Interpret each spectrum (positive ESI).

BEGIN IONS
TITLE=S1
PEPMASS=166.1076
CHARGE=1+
56.0502 89 C3H6N+
58.0658 44 C3H8N+
74.0606 69 C3H8NO+ loss of C3H8O3
84.9601 99
115.9644 50
118.0865 786 C5H12NO2+ loss of CH4O2
122.0810 48 C4H12NO3+ loss of C2H4O
142.9674 121
142.9781 30
166.1076 999 C6H16NO4+ precursor
END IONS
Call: Composition C6H16NO4+; not identified further. (p = 0.93). Retention 8.0 min.
Candidates for C6H15NO4 [M+H]+, with the chance of each: 2-hydroxy-N,N-bis(2-hydroxyethyl)ethanamine oxide, [O-][N+](CCO)(CCO)CCO: 0.48; not listed: 0.52

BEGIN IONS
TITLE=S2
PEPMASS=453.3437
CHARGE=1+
96.0813 276 C6H10N+
113.1077 171 C6H13N2+
114.0917 824 C6H12NO+
209.1650 756 C12H21N2O+
226.1915 239 C12H24N3O+
227.1755 129 C12H23N2O2+
228.1597 200 C12H22NO3+
322.2490 605 C18H32N3O2+
435.3331 999 C24H43N4O3+ loss of H2O
453.3437 987 C24H45N4O4+ precursor
END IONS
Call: Composition C24H45N4O4+; not identified further. Likely class: Lactams. (p = 0.99). Retention 3.8 min.

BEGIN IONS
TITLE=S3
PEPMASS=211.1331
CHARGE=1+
71.0498 145 C4H7O+
95.0860 66 C7H11+
111.0444 226 C6H7O2+
123.0807 999 C8H11O+ loss of C4H8O2
125.0962 165 C8H13O+ loss of C4H6O2
151.1118 141 C10H15O+ loss of C2H4O2
153.0912 789 C9H13O2+ loss of C3H6O
165.1277 99 C11H17O+ loss of CH2O2
193.1221 77 C12H17O2+ loss of H2O
211.1321 871 C12H19O3+ precursor
END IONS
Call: Composition C12H19O3+; not identified further. (p = 1.00). Retention 6.1 min.

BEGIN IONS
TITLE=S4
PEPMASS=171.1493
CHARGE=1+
55.0550 127 C4H7+
72.0451 915 C3H6NO+ loss of C6H13N
83.0862 250 C6H11+ loss of C3H8N2O
89.0715 999 C3H9N2O+ loss of C6H10
111.0444 120
125.0600 87
143.0858 104
148.9768 92
156.0930 59
171.1494 955 C9H19N2O+ precursor
END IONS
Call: Likely formula C9H18N2O ([M+H]+, ion C9H19N2O+). (p = 0.94). Retention 2.3 min.
Candidates for C9H18N2O [M+H]+, with the chance of each: 3-Cyclohexyl-1,1-dimethylurea, CN(C)C(=O)NC1CCCCC1: 0.43; not listed: 0.57

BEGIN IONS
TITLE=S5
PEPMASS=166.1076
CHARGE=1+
56.0501 95 C3H6N+
58.0658 39 C3H8N+
74.0607 91 C3H8NO+ loss of C3H8O3
84.9604 104
115.9644 40
118.0865 774 C5H12NO2+ loss of CH4O2
122.0814 49 C4H12NO3+ loss of C2H4O
142.9667 90
142.9781 21
166.1076 999 C6H16NO4+ precursor
END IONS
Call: Composition C6H16NO4+; not identified further. (p = 0.93). Retention 8.4 min.
Candidates for C6H15NO4 [M+H]+, with the chance of each: 2-hydroxy-N,N-bis(2-hydroxyethyl)ethanamine oxide, [O-][N+](CCO)(CCO)CCO: 0.48; not listed: 0.52

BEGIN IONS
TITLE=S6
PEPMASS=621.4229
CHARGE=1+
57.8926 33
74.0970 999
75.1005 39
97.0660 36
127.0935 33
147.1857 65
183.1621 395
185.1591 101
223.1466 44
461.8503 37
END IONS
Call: Not annotated. Retention 7.8 min.

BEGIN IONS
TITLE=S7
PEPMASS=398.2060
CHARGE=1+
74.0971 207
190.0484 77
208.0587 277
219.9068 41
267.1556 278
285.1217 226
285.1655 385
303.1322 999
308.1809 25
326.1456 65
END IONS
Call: No annotation. Retention 2.0 min.

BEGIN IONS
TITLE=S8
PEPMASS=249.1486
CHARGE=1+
119.0858 308 C9H11+
131.0858 653 C10H11+
143.0860 349 C11H11+
145.1015 556 C11H13+
171.1170 999 C13H15+ loss of C2H6O3
173.1328 705 C13H17+ loss of C2H4O3
189.1276 370 C13H17O+ loss of C2H4O2
199.1118 338 C14H15O+ loss of CH6O2
217.1224 697 C14H17O2+ loss of CH4O
249.1485 949 C15H21O3+ precursor
END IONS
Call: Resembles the [M+H-2H2O]+ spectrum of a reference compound (COC(=O)C1=CC(O)C23OOC1CC2(C)CCC3C(C)C, m/z 261.1485); the precursor differs by -C. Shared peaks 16, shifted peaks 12. Ion formula C15H21O3+. The formula is firmer than the structure. Retention 7.7 min.

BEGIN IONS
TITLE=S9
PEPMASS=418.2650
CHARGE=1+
57.0341 53 C3H5O+
57.0707 102 C4H9+
74.0971 965
87.0447 110 C4H7O2+
89.0603 999 C4H9O2+
101.0601 182 C5H9O2+
133.0862 619 C6H13O3+
145.0856 156 C7H13O3+
177.1131 93 C8H17O4+
218.2165 165
END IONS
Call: Composition C17H40NO10+; not identified further. Another ion of the same compound would help confirm this. (p = 0.94). Retention 2.7 min.

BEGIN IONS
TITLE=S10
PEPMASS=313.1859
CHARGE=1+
57.0342 234 C3H5O+
59.0498 47 C3H7O+
87.0445 55 C4H7O2+
89.0603 999 C4H9O2+
101.0602 263 C5H9O2+
133.0860 93 C6H13O3+
145.0862 194 C7H13O3+
147.0803 40 C10H11O+
175.0750 42
295.1281 47
END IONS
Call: Likely formula C13H28O8 ([M+H]+, ion C13H29O8+). Likely class: Glycerolipids. (p = 0.94). Retention 2.0 min.
Candidates for C13H28O8 [M+H]+, with the chance of each: OCCOCCOCCOCC(O)COCCOCCO (in silico): 0.13; OCCOCCOCCOCC(CO)OCCOCCO: 0.08; OCCOCCOCC(COCCO)OCCOCCO: 0.04; pentaerythritol ethoxylate (3/4 EO/OH), OCCOCC(COCCO)(COCCO)COCCO: 0.03; not listed: 0.72

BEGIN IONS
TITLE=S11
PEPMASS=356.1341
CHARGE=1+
57.0707 101 C4H9+
74.0970 999 C4H12N+
189.0903 74
248.1276 78
250.1073 70 C13H16NO4+
278.1046 76
292.1198 101 C15H18NO5+ loss of CH2O2 + H2O
320.1151 102
338.1253 140 C16H20NO7+ loss of H2O
356.1389 71 C16H22NO8+ precursor
END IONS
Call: Composition C16H22NO8+; not identified further. (p = 0.98). Retention 2.8 min.

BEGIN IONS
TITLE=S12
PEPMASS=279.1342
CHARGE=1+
124.0756 65 C7H10NO+
145.0651 52 C10H9O+
159.0808 68 C11H11O+
218.0268 48
229.0961 92
233.0900 52
247.1083 111 C13H15N2O3+ loss of CH4O
261.1233 311 C14H17N2O3+ loss of H2O
262.1075 49 C14H16NO4+ loss of NH3
279.1346 999 C14H19N2O4+ precursor
END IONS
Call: Composition C14H19N2O4+; not identified further. (p = 0.95). Retention 1.9 min.

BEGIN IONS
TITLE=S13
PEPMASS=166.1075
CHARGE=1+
56.0502 83 C3H6N+
58.0658 86 C3H8N+
74.0608 87 C3H8NO+ loss of C3H8O3
84.9603 103
115.9643 33
118.0865 752 C5H12NO2+ loss of CH4O2
122.0805 31
142.9670 116
142.9779 25
166.1075 999 C6H16NO4+ precursor
END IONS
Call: Composition C6H16NO4+; not identified further. (p = 0.93). Retention 8.2 min.
Candidates for C6H15NO4 [M+H]+, with the chance of each: 2-hydroxy-N,N-bis(2-hydroxyethyl)ethanamine oxide, [O-][N+](CCO)(CCO)CCO: 0.48; not listed: 0.52

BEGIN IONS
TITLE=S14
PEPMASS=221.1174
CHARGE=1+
105.0703 61 C8H9+
119.0858 86 C9H11+
133.1014 96 C10H13+ loss of C3H4O3
147.1172 66 C11H15+ loss of C2H2O3
161.0964 140 C11H13O+ loss of C2H4O2
175.0756 56 C11H11O2+ loss of C2H6O
175.1121 111 C12H15O+ loss of CH2O2
179.1069 63 C11H15O2+ loss of C2H2O
203.1070 71 C13H15O2+ loss of H2O
221.1170 999 C13H17O3+ precursor
END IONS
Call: Likely formula C13H16O3 ([M+H]+, ion C13H17O3+). (p = 0.75). Retention 5.5 min.

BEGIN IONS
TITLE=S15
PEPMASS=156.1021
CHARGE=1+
79.0549 96 C6H7+ loss of C2H7NO2
81.0705 82 C6H9+ loss of C2H5NO2
96.0813 141 C6H10N+ loss of C2H4O2
107.0496 173 C7H7O+ loss of CH7NO
111.0809 110 C7H11O+ loss of CH3NO
124.0760 999 C7H10NO+ loss of CH4O
128.1073 166 C7H14NO+ loss of CO
138.0914 116 C8H12NO+ loss of H2O
139.0755 651 C8H11O2+ loss of NH3
156.1021 758 C8H14NO2+ precursor
END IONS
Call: Composition C8H14NO2+; not identified further. (p = 1.00). Retention 3.7 min.

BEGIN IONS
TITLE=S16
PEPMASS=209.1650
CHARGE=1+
55.0550 202 C4H7+
82.0657 207 C5H8N+
83.0861 352 C6H11+
100.1125 999 C6H14N+
110.0603 173 C6H8NO+ loss of C6H13N
127.0865 69 C6H11N2O+ loss of C6H10
139.0869 197 C7H11N2O+ loss of C5H10
164.1073 203 C10H14NO+ loss of C2H7N
192.1021 119
209.1650 745 C12H21N2O+ precursor
END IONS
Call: Composition C12H21N2O+; not identified further. (p = 1.00). Retention 2.2 min.

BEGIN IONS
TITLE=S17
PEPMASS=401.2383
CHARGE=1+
57.0342 245 C3H5O+
59.0498 54 C3H7O+
74.0971 259
87.0444 60 C4H7O2+
89.0603 999 C4H9O2+
101.0602 381 C5H9O2+
107.0709 32
133.0861 307 C6H13O3+
145.0861 176 C7H13O3+
163.0968 33
END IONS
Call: Likely formula C17H36O10 ([M+H]+, ion C17H37O10+). (p = 0.96). Retention 2.6 min.
Candidates for C17H36O10 [M+H]+, with the chance of each: OCCOCCOCCOCCOCC(O)COCCOCCOCCO (in silico): 0.08; OCCOCCOCCOCCOCC(CO)OCCOCCOCCO (in silico): 0.03; not listed: 0.89

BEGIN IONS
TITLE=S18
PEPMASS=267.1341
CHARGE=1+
103.0393 138 C4H7O3+
133.0650 85 C9H9O+
175.0750 81 C11H11O2+ loss of C2H8N2O2
189.1027 92 C11H13N2O+ loss of C2H6O3
204.1011 81
217.0976 208 C12H13N2O2+ loss of CH6O2
235.1081 342 C12H15N2O3+ loss of CH4O
249.0867 80
249.1237 302 C13H17N2O3+ loss of H2O
267.1343 999 C13H19N2O4+ precursor
END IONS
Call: Composition C13H19N2O4+; not identified further. (p = 0.93). Retention 1.8 min.

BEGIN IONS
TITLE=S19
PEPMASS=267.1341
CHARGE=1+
105.0704 106 C8H9+
147.0807 125 C10H11O+
175.0756 103 C11H11O2+ loss of C2H8N2O2
204.1027 123 C12H14NO2+ loss of CH5NO2
221.1293 136 C12H17N2O2+ loss of CH2O2
222.1126 134 C12H16NO3+ loss of CH3NO
231.1123 128
249.1243 501 C13H17N2O3+ loss of H2O
250.1087 134 C13H16NO4+ loss of NH3
267.1352 999 C13H19N2O4+ precursor
END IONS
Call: Composition C13H19N2O4+; not identified further. (p = 0.98). Retention 2.0 min.

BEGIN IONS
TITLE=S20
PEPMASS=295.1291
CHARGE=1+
161.0963 194 C11H13O+
175.0757 185 C11H11O2+
189.0910 175 C12H13O2+
203.0706 192 C12H11O3+ loss of C2H8N2O2
232.0976 164 C13H14NO3+ loss of CH5NO2
249.1227 267
250.1075 181 C13H16NO4+ loss of CH3NO
277.1184 473 C14H17N2O4+ loss of H2O
278.1028 158 C14H16NO5+ loss of NH3
295.1298 999 C14H19N2O5+ precursor
END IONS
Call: Composition C14H19N2O5+; not identified further. (p = 0.97). Retention 2.0 min.
Candidates for C14H18N2O5 [M+H]+, with the chance of each: NC(=O)CCC(NC(Cc1ccccc1)C(=O)O)C(=O)O: 0.15; NC(=O)CCC(C(=O)O)N1C(=O)C2C3CCC(C3)C2C1=O: 0.03; Aspartame, COC(=O)C(Cc1ccccc1)NC(=O)C(N)CC(=O)O: 0.03; NC(=O)C(CCC(=O)O)N1C(=O)C2C3CCC(C3)C2C1=O: 0.03; not listed: 0.76

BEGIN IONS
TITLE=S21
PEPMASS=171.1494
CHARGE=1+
55.0549 103 C4H7+
72.0450 902 C3H6NO+ loss of C6H13N
83.0496 45 C5H7O+ loss of C4H12N2
83.0862 240 C6H11+ loss of C3H8N2O
89.0715 999 C3H9N2O+ loss of C6H10
111.0442 70
125.0599 53
143.0859 46
148.9771 70
171.1493 949 C9H19N2O+ precursor
END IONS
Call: Likely formula C9H18N2O ([M+H]+, ion C9H19N2O+). (p = 0.95). Retention 1.8 min.
Candidates for C9H18N2O [M+H]+, with the chance of each: 3-Cyclohexyl-1,1-dimethylurea, CN(C)C(=O)NC1CCCCC1: 0.43; not listed: 0.57

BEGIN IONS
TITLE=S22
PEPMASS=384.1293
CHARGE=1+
57.0706 124 C4H9+
74.0971 999 C4H12N+
204.1027 89 C12H14NO2+
219.8312 147
274.1088 78 C15H16NO4+
302.1065 70
306.0963 72
338.1254 73 C16H20NO7+ loss of CH2O2
348.1097 93 C17H18NO7+ loss of 2 H2O
366.1190 162 C17H20NO8+ loss of H2O
END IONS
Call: Ion formula probably C17H22NO9+. (p = 0.60). Retention 2.0 min.

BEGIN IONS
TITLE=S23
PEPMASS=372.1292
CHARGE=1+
59.0499 75 C3H7O+
74.0971 218
87.0446 121 C4H7O2+
89.0603 105 C4H9O2+
103.0394 999 C4H7O3+
103.0757 101 C5H11O2+
131.0706 37
133.0861 58 C6H13O3+
147.0654 118 C6H11O4+
191.0902 43
END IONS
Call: Composition C16H22NO9+; not identified further. (p = 1.00). Retention 2.7 min.

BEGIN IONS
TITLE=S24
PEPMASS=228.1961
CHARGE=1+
55.0550 212 C4H7+
67.0550 352 C5H7+
69.0706 231 C5H9+
81.0705 477 C6H9+
83.0862 398 C6H11+
95.0861 999 C7H11+
97.1017 238 C7H13+
109.1016 493 C8H13+
133.1015 129 C10H13+ loss of C3H13NO2
175.1483 330 C13H19+ loss of 2 H2O + NH3
END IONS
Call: Composition C13H26NO2+; not identified further. Likely class: Fatty Acyls. (p = 1.00). Retention 7.5 min.

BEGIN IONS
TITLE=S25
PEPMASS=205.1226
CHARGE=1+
85.0290 297 C4H5O2+
93.0704 40 C7H9+
107.0860 53 C8H11+ loss of C5H6O2
119.0860 81 C9H11+ loss of C4H6O2
121.1015 89 C9H13+ loss of C4H4O2
145.1014 88 C11H13+ loss of C2H4O2
159.1173 71 C12H15+ loss of CH2O2
163.1119 108 C11H15O+ loss of C2H2O
171.0143 80
205.1225 999 C13H17O2+ precursor
END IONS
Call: Composition C13H17O2+; not identified further. (p = 1.00). Retention 7.1 min.

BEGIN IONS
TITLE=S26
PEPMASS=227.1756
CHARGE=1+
69.0704 26
79.0550 21
96.0812 108 C6H10N+
100.1125 46 C6H14N+
113.1076 30
114.0917 999 C6H12NO+
181.1015 22
209.1650 90 C12H21N2O+ loss of H2O
218.0482 37
227.1755 367 C12H23N2O2+ precursor
END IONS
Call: Composition C12H23N2O2+; not identified further. (p = 0.98). Retention 1.9 min.

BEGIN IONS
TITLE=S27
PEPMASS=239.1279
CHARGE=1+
59.0499 880 C3H7O+
89.0603 66 C4H9O2+
95.0860 51 C7H11+
105.0340 999 C7H5O+
133.1014 59 C10H13+
163.0755 494 C10H11O2+ loss of C3H8O2
179.1070 57 C11H15O2+ loss of C2H4O2
183.1170 52
211.1117 64
217.8134 131
END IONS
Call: Likely formula C13H18O4 ([M+H]+, ion C13H19O4+). (p = 0.94). Retention 6.8 min.
Candidates for C13H18O4 [M+H]+, with the chance of each: 2-[2-(2-methoxyethoxy)ethoxy]-1-phenylethanone, COCCOCCOCC(=O)c1ccccc1: 0.14; 1-(2-hydroxypropoxy)propan-2-yl benzoate, CC(O)COCC(C)OC(=O)c1ccccc1: 0.09; not listed: 0.77

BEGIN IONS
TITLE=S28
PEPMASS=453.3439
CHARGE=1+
83.0861 84 C6H11+
100.1125 866 C6H14N+
182.1540 236 C11H20NO+
209.1649 566 C12H21N2O+
210.1488 553 C12H20NO2+
226.1913 186 C12H24N3O+
326.2802 120
336.2281 160
435.3328 460
453.3433 999 C24H45N4O4+ precursor
END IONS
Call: Composition C24H45N4O4+; not identified further. Likely class: Lactams. (p = 1.00). Retention 4.1 min.

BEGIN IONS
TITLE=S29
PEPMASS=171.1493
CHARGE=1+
55.0550 265 C4H7+
69.0707 125 C5H9+
72.0450 896 C3H6NO+ loss of C6H13N
83.0861 551 C6H11+ loss of C3H8N2O
89.0715 999 C3H9N2O+ loss of C6H10
130.9664 76
143.0857 150
148.9772 240
156.0936 212
171.1493 862 C9H19N2O+ precursor
END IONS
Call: Likely formula C9H18N2O ([M+H]+, ion C9H19N2O+). (p = 0.92). Retention 5.3 min.
Candidates for C9H18N2O [M+H]+, with the chance of each: 3-Cyclohexyl-1,1-dimethylurea, CN(C)C(=O)NC1CCCCC1: 0.42; not listed: 0.58

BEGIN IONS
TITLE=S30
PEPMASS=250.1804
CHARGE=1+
58.0658 50 C3H8N+
91.0548 571 C7H7+
158.1177 174 C8H16NO2+ loss of C7H8
190.0860 120
204.0674 61
204.1031 88
219.0618 72
232.0973 97
232.1320 103
250.1807 999 C15H24NO2+ precursor
END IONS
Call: Composition C15H24NO2+; not identified further. (p = 0.99). Retention 2.4 min.
Candidates for C15H23NO2 [M+H]+, with the chance of each: 8-(benzylamino)octanoic acid, O=C(O)CCCCCCCNCc1ccccc1: 0.26; 6-(1-phenylpropan-2-ylamino)hexanoic acid, CC(Cc1ccccc1)NCCCCCC(=O)O: 0.10; not listed: 0.64

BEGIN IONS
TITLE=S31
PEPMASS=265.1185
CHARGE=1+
159.0806 103 C11H11O+
177.0910 98 C11H13O2+ loss of C2H4N2O2
178.0863 88 C10H12NO2+ loss of C3H5NO2
219.1127 130 C12H15N2O2+ loss of CH2O2
220.0976 97 C12H14NO3+ loss of CH3NO
229.0974 434 C13H13N2O2+ loss of 2 H2O
233.1293 140
247.1080 636 C13H15N2O3+ loss of H2O
247.1439 322
265.1187 999 C13H17N2O4+ precursor
END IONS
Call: Composition C13H17N2O4+; not identified further. (p = 0.99). Retention 2.0 min.

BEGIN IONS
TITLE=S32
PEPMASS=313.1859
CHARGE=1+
57.0342 745 C3H5O+
59.0499 170 C3H7O+
74.0971 77
89.0603 948 C4H9O2+
101.0602 999 C5H9O2+
133.0864 161 C6H13O3+
145.0861 220 C7H13O3+
267.0988 95
295.1290 79
313.1828 171
END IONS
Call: Likely formula C13H28O8 ([M+H]+, ion C13H29O8+). Likely class: Glycerolipids. (p = 0.97). Retention 1.9 min.
Candidates for C13H28O8 [M+H]+, with the chance of each: OCCOCCOCCOCC(O)COCCOCCO (in silico): 0.13; OCCOCCOCCOCC(CO)OCCOCCO: 0.08; OCCOCCOCC(COCCO)OCCOCCO: 0.04; pentaerythritol ethoxylate (3/4 EO/OH), OCCOCC(COCCO)(COCCO)COCCO: 0.03; not listed: 0.72

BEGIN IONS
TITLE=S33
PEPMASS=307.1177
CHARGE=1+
119.0862 621 C9H11+
159.0806 674 C11H11O+
159.1173 648 C12H15+
173.0965 801 C12H13O+
187.1121 926 C13H15O+
201.0915 632 C13H13O2+
215.1068 840 C14H15O2+ loss of C2H4O4
243.1013 720
261.1123 999 C15H17O4+ loss of CH2O2
307.1204 976 C16H19O6+ precursor
END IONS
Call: Likely formula C16H18O6 ([M+H]+, ion C16H19O6+). (p = 0.79). Retention 4.2 min.

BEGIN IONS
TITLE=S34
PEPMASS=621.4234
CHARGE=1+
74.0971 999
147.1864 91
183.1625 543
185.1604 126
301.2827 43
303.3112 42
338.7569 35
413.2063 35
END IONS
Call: Not annotated. Retention 7.9 min.

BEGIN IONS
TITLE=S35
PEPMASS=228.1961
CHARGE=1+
55.0550 197 C4H7+
67.0549 332 C5H7+
69.0706 178 C5H9+
81.0705 440 C6H9+
83.0861 397 C6H11+
95.0860 999 C7H11+
97.1017 201 C7H13+
109.1015 461 C8H13+
175.1485 259 C13H19+ loss of 2 H2O + NH3
217.8404 121
END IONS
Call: Composition C13H26NO2+; not identified further. Likely class: Fatty Acyls. (p = 1.00). Retention 7.4 min.

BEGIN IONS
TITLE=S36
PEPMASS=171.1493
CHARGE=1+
55.0550 88 C4H7+
72.0450 849 C3H6NO+ loss of C6H13N
83.0861 240 C6H11+ loss of C3H8N2O
89.0714 999 C3H9N2O+ loss of C6H10
156.0934 22
171.1492 886 C9H19N2O+ precursor
END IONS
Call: Likely formula C9H18N2O ([M+H]+, ion C9H19N2O+). (p = 0.91). Retention 4.7 min.
Candidates for C9H18N2O [M+H]+, with the chance of each: 3-Cyclohexyl-1,1-dimethylurea, CN(C)C(=O)NC1CCCCC1: 0.14; not listed: 0.86

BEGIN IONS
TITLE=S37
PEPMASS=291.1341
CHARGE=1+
162.0909 89 C10H12NO+
200.1067 120 C13H14NO+ loss of C2H5NO3
202.1225 86 C13H16NO+ loss of C2H3NO3
228.1021 141 C14H14NO2+ loss of CH5NO2
230.1186 99 C14H16NO2+ loss of CH3NO2
245.1288 999 C14H17N2O2+ loss of CH2O2
246.1128 227 C14H16NO3+ loss of CH3NO
273.1233 474
274.1074 286 C15H16NO4+ loss of NH3
291.1334 415 C15H19N2O4+ precursor
END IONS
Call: Composition C15H19N2O4+; not identified further. (p = 0.99). Retention 3.2 min.

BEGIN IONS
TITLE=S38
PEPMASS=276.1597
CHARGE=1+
134.0603 16 C8H8NO+
146.0942 17
152.0698 23
174.0905 21
202.0873 18 C12H12NO2+ loss of C4H10O
202.1230 19 C13H16NO+ loss of C3H6O2
214.1604 21 C15H20N+ loss of CH2O3
230.1178 15 C14H16NO2+ loss of C2H6O
258.1492 45 C16H20NO2+ loss of H2O
276.1592 999 C16H22NO3+ precursor
END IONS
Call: Composition C16H22NO3+; not identified further. (p = 0.98). Retention 1.7 min.

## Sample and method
Source given for the study: environmental samples
Mass spectrometer: Q Exactive HF
Preparation in this study: Seawater DOM solid-phase extracted on PPL cartridges; LC-MS/MS in positive mode on a Q Exactive HF.
Study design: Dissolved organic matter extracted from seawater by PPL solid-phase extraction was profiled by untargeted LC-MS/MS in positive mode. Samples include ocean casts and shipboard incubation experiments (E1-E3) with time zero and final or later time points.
Method: LC-MS/MS positive mode, Q Exactive HF
Extract: PPL solid-phase extraction
Material: seawater dissolved organic matter
Setting: incubation experiment E3
Title: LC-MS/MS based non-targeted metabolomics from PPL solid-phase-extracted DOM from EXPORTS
Tags: DOM, LC-MS/MS
